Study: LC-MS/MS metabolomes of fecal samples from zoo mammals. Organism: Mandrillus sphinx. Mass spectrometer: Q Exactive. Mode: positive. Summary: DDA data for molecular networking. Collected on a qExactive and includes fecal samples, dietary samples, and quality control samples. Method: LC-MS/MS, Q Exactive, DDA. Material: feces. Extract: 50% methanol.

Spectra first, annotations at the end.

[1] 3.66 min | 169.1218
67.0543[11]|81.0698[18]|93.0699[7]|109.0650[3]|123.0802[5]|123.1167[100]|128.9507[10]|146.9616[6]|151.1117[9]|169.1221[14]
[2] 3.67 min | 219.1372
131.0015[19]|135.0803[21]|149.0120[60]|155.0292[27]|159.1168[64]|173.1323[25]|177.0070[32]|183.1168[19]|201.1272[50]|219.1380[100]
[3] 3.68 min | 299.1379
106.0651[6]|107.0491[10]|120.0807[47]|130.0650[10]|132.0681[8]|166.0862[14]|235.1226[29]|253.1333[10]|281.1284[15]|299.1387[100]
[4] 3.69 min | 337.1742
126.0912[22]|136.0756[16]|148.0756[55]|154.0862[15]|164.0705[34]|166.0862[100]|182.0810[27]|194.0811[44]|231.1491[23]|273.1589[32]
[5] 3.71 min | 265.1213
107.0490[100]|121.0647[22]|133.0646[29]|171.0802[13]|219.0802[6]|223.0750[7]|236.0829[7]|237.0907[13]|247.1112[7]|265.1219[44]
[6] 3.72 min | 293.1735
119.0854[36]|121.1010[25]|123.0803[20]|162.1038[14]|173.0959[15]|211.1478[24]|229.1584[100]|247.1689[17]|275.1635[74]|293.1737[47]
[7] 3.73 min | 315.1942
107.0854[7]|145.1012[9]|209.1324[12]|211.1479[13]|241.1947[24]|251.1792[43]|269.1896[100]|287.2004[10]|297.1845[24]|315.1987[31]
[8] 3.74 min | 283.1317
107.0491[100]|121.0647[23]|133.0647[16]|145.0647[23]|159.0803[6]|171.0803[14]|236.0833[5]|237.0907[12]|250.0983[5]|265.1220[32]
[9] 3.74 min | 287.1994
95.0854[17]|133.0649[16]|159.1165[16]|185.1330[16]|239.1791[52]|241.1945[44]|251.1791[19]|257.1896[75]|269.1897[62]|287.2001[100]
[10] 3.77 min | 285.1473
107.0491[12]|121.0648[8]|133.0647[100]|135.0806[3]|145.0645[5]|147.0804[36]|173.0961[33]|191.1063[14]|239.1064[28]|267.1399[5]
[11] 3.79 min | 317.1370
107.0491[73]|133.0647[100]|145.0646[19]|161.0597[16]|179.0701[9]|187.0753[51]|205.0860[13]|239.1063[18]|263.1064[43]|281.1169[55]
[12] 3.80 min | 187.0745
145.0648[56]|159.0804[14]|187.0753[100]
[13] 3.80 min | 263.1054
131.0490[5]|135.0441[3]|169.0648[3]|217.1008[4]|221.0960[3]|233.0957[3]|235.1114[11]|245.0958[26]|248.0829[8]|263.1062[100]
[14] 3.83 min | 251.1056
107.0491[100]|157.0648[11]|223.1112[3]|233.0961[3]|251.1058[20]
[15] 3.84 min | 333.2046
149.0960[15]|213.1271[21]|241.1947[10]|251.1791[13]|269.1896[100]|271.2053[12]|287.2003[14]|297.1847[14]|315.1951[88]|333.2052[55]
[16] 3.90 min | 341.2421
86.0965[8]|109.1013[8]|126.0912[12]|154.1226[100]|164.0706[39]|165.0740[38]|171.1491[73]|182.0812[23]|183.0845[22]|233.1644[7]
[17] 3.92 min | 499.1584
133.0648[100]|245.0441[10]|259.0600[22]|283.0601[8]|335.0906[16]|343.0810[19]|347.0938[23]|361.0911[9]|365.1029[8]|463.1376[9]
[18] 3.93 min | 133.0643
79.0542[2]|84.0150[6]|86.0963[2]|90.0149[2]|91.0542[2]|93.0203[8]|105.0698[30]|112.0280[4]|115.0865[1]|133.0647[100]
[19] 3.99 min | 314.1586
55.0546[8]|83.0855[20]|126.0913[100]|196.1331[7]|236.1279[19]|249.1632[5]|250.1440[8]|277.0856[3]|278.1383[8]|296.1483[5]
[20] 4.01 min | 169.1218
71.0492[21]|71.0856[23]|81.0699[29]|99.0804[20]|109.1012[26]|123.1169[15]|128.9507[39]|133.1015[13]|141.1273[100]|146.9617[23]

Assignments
1 (169.1218): Composition C10H17O2+; not identified further.
2 (219.1372): Assigned ions: 201.1272 C14H17O+, 159.1168 C12H15+. Composition C14H19O2+; not identified further.
3 (299.1379): Assigned ions: 281.1284 C17H17N2O2+, 253.1333 C16H17N2O+, 235.1226 C16H15N2+, 166.0862 C9H12NO2+, 130.0650 C9H8N+, 120.0807 C8H10N+. C17H19N2O3+; most likely C17H18N2O3 as [M+H]+. No structure assigned.
4 (337.1742): C17H25N2O5+; most likely C17H24N2O5 as [M+H]+. No structure assigned.
5 (265.1213): Composition C18H17O2+; not identified further.
6 (293.1735): C17H25O4+; most likely C17H24O4 as [M+H]+. No structure assigned.
Candidates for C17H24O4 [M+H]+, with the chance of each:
CC1(C(=O)O)CCCC2(C)C3CCC(=O)C=C3C(O)CC12: 11%
CC1(C(=O)O)CCCC2(C)C1CCC1=CC(=O)CCC12O: 6%
not listed: 83%
7 (315.1942): Composition C20H27O3+; not identified further. Class: Prenol lipids.
8 (283.1317): Level 3: related to the [M+H-H2O]+ ion of Enterodiol, OCC(Cc1cccc(O)c1)C(CO)Cc1cccc(O)c1, with -H2 (-2.0157 Da). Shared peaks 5, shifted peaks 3. Ion formula C18H19O3+. The formula is firmer than the structure.
9 (287.1994): Fragment formulas: 269.1897 C19H25O+, 257.1896 C18H25O+, 241.1945 C18H25+, 239.1791 C18H23+. Composition C19H27O2+; not identified further.
10 (285.1473): Main product ions: 239.1064 C16H15O2+, 191.1063 C12H15O2+, 173.0961 C12H13O+, 147.0804 C10H11O+, 133.0647 C9H9O+, 107.0491 C7H7O+. Composition C18H21O3+; not identified further.
11 (317.1370): Fragment formulas: 133.0647 C9H9O+, 107.0491 C7H7O+. Composition C18H21O5+; not identified further.
12 (187.0745): Composition C12H11O2+; not identified further.
13 (263.1054): Main product ions: 245.0958 C18H13O+, 235.1114 C17H15O+, 233.0957 C17H13O+, 221.0960 C16H13O+, 217.1008 C17H13+, 131.0490 C9H7O+. Composition C18H15O2+; not identified further.
14 (251.1056): Composition C17H15O2+; not identified further.
15 (333.2046): C20H29O4+; most likely C20H28O4 as [M+H]+. No structure assigned.
Candidates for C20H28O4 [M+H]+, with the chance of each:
sphaeropsidin C, C=CC1(C)C=C2C(=O)CC3C(C)(C)CCCC3(C(=O)O)C2(O)CC1: 32%
CC(C)(O)c1ccc2c(c1)C(O)CC1C(C)(C(=O)O)CCCC21C: 18%
C=CC1(C)CCC2=C(C(=O)CC3C(C)(C(=O)O)CCCC23C)C1O: 8%
C=CC1(C)C=C2C(=O)CC3C(C)(C(=O)O)CCCC3(C)C2(O)CC1 (in silico): 3%
not listed: 39%
16 (341.2421): Tentative composition C18H33N2O4+.
17 (499.1584): Fragments: 343.0810 C18H15O7+, 259.0600 C14H11O5+, 133.0648 C9H9O+. Composition C26H27O10+; not identified further.
18 (133.0643): Composition C9H9O+; not identified further. Possibly formed in the source.
19 (314.1586): Composition C15H24NO6+; not identified further. Class: Carboxylic acids and derivatives.
20 (169.1218): Composition C10H17O2+; not identified further.
